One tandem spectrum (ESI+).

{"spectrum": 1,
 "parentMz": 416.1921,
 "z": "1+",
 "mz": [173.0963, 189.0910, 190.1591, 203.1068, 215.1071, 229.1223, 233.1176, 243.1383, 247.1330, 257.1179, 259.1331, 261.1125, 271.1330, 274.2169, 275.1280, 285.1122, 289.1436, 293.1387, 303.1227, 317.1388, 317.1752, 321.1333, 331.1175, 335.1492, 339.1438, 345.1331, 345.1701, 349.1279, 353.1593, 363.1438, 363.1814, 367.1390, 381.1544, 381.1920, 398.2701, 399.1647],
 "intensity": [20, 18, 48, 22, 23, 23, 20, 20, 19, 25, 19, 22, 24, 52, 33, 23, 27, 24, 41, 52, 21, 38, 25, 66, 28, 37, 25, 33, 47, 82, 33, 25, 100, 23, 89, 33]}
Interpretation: Ion formula C19H30NO9+; adduct and structure open. This ion alone may not settle the call. It comes off at 5.1 min.
Assigned peaks: m/z 173.0963 C12H13O+; m/z 189.0910 C12H13O2+; m/z 190.1591 C13H20N+; m/z 203.1068 C13H15O2+; m/z 215.1071 C14H15O2+; m/z 233.1176 C14H17O3+ (loss of C5H13NO6); m/z 243.1383 C16H19O2+ (loss of C3H11NO7); m/z 247.1330 C15H19O3+ (loss of C4H11NO6); m/z 257.1179 C16H17O3+ (loss of C3H13NO6); m/z 259.1331 C16H19O3+ (loss of C3H11NO6); m/z 271.1330 C17H19O3+ (loss of C2H11NO6); m/z 275.1280 C16H19O4+ (loss of C3H11NO5); m/z 285.1122 C17H17O4+ (loss of C2H13NO5); m/z 289.1436 C17H21O4+ (loss of C2H9NO5); m/z 293.1387 C16H21O5+ (loss of C3H9NO4); m/z 303.1227 C17H19O5+ (loss of C2H11NO4); m/z 317.1388 C18H21O5+ (loss of CH9NO4); m/z 321.1333 C17H21O6+ (loss of C2H9NO3); m/z 331.1175 C18H19O6+ (loss of CH11NO3); m/z 335.1492 C18H23O6+ (loss of CH7NO3); m/z 339.1438 C17H23O7+ (loss of C2H7NO2); m/z 345.1331 C19H21O6+ (loss of H9NO3); m/z 349.1279 C18H21O7+ (loss of CH9NO2); m/z 353.1593 C18H25O7+ (loss of CH5NO2); m/z 363.1438 C19H23O7+ (loss of 2 H2O + NH3); m/z 367.1390 C18H23O8+ (loss of CH7NO); m/z 381.1544 C19H25O8+ (loss of H2O + NH3); m/z 399.1647 C19H27O9+ (loss of NH3)

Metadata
Source given for the study: Ocean Environmental Samples
Instrument: Q Exactive
Method: Q Exactive
Title: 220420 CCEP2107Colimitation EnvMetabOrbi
Keywords: Ocean
